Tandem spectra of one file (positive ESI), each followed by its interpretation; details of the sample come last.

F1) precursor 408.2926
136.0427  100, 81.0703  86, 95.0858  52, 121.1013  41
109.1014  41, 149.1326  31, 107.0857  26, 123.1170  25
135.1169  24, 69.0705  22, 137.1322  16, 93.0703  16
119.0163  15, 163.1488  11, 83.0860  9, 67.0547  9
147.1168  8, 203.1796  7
Likely formula C24H41NO2S ([M+H]+, ion C24H42NO2S+). Likely class: Prenol lipids. RT 21.1 min.
Chance of each structure for C24H41NO2S [M+H]+: COC(=O)C(N)CSCC=C(C)CCC=C(C)CCC=C(C)CCC=C(C)C: 0.37; COC(=O)C(CS)NCC=C(C)CCC=C(C)CCC=C(C)CCC=C(C)C: 0.04; COC(=O)C(N)CSC(C=C(C)CCC=C(C)C)CC=C(C)CCC=C(C)C: 0.03; other: 0.56
Assigned peaks: 67.0547 C5H7+; 69.0705 C5H9+; 81.0703 C6H9+; 83.0860 C6H11+; 93.0703 C7H9+; 95.0858 C7H11+; 107.0857 C8H11+; 109.1014 C8H13+; 119.0163 C4H7O2S+; 121.1013 C9H13+; 123.1170 C9H15+; 135.1169 C10H15+; 136.0427 C4H10NO2S+; 137.1322 C10H17+; 147.1168 C11H15+; 149.1326 C11H17+; 163.1488 C12H19+; 203.1796 C15H23+

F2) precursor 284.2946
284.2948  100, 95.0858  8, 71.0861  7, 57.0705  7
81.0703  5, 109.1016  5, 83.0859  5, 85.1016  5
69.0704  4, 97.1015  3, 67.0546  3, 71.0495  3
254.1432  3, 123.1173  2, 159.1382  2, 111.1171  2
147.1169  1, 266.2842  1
Likely formula C18H37NO ([M+H]+, ion C18H38NO+). RT 21.2 min.
Chance of each structure for C18H37NO [M+H]+: 2-aminooctadec-3-en-1-ol, CCCCCCCCCCCCCCC=CC(N)CO: 0.23; other: 0.77
Assigned peaks: 57.0705 C4H9+; 67.0546 C5H7+; 69.0704 C5H9+; 71.0495 C4H7O+; 71.0861 C5H11+; 81.0703 C6H9+; 83.0859 C6H11+; 85.1016 C6H13+; 95.0858 C7H11+; 97.1015 C7H13+; 109.1016 C8H13+; 111.1171 C8H15+; 123.1173 C9H15+; 266.2842 C18H36N+ (H2O lost); 284.2948 precursor

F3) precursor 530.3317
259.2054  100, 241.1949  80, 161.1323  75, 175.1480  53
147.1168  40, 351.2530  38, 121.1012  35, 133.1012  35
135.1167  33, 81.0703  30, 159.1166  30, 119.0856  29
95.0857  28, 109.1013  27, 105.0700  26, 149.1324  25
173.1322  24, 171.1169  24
Likely formula C27H44O9 ([M+NH4]+, ion C27H48NO9+). RT 21.2 min.
Assigned peaks: 81.0703 C6H9+; 95.0857 C7H11+; 105.0700 C8H9+; 109.1013 C8H13+; 119.0856 C9H11+; 121.1012 C9H13+; 133.1012 C10H13+; 135.1167 C10H15+; 147.1168 C11H15+; 149.1324 C11H17+; 159.1166 C12H15+; 161.1323 C12H17+; 171.1169 C13H15+; 173.1322 C13H17+; 175.1480 C13H19+; 241.1949 C18H25+; 259.2054 C18H27O+; 351.2530 C21H35O4+

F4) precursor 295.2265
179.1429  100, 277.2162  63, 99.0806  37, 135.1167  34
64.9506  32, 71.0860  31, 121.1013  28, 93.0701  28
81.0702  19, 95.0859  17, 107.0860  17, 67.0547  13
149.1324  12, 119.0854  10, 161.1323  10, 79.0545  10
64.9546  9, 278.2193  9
C18H30O3, seen as [M+H]+: FA 18:3;O. Class: fatty acid. RT 21.2 min.
Assigned peaks: 67.0547 C5H7+; 71.0860 C5H11+; 79.0545 C6H7+; 81.0702 C6H9+; 93.0701 C7H9+; 95.0859 C7H11+; 99.0806 C6H11O+; 107.0860 C8H11+; 119.0854 C9H11+; 121.1013 C9H13+; 135.1167 C10H15+; 149.1324 C11H17+; 161.1323 C12H17+; 179.1429 C12H19O+; 277.2162 C18H29O2+ (H2O lost)

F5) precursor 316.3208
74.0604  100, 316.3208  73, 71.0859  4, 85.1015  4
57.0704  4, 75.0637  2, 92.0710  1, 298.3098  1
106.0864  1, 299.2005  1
Likely formula C19H41NO2 ([M+H]+, ion C19H42NO2+). RT 21.3 min.
Assigned peaks: 71.0859 C5H11+; 74.0604 C3H8NO+; 316.3208 precursor

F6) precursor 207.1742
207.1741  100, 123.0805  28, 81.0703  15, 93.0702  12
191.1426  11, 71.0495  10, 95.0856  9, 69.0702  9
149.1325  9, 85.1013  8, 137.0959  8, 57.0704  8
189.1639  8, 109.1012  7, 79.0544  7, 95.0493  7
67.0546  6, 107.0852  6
Composition C14H23O+; not identified further. RT 21.3 min.
Assigned peaks: 57.0704 C4H9+; 67.0546 C5H7+; 69.0702 C5H9+; 71.0495 C4H7O+; 79.0544 C6H7+; 81.0703 C6H9+; 85.1013 C6H13+; 93.0702 C7H9+; 95.0493 C6H7O+; 95.0856 C7H11+; 107.0852 C8H11+; 109.1012 C8H13+ (C6H10O lost); 123.0805 C8H11O+ (C6H12 lost); 137.0959 C9H13O+ (C5H10 lost); 149.1325 C11H17+ (C3H6O lost); 189.1639 C14H21+ (H2O lost); 191.1426 C13H19O+ (CH4 lost); 207.1741 precursor

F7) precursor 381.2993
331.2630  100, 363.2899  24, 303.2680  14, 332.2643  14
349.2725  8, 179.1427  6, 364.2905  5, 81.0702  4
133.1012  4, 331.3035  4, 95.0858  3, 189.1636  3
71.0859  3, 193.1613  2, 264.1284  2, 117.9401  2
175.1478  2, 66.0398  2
Composition C23H41O4+; not identified further. RT 21.5 min.
Assigned peaks: 81.0702 C6H9+; 133.1012 C10H13+; 179.1427 C12H19O+; 303.2680 C21H35O+ (C2H6O3 lost); 331.2630 C22H35O2+ (CH6O2 lost); 363.2899 C23H39O3+ (H2O lost)

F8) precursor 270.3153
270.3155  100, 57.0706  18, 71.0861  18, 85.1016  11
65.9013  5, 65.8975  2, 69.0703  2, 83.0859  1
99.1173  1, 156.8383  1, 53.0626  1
Composition C18H40N+; not identified further. Likely class: Organonitrogen compounds. RT 21.5 min.
Assigned peaks: 57.0706 C4H9+; 69.0703 C5H9+; 71.0861 C5H11+; 83.0859 C6H11+; 85.1016 C6H13+; 99.1173 C7H15+; 270.3155 precursor

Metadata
Species: Pavona decussata
Mass spectrometer: ThermoTM Q-ExactiveTM mass spectrometer
Preparation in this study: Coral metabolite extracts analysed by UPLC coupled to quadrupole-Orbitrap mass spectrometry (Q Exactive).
Material: coral
Title: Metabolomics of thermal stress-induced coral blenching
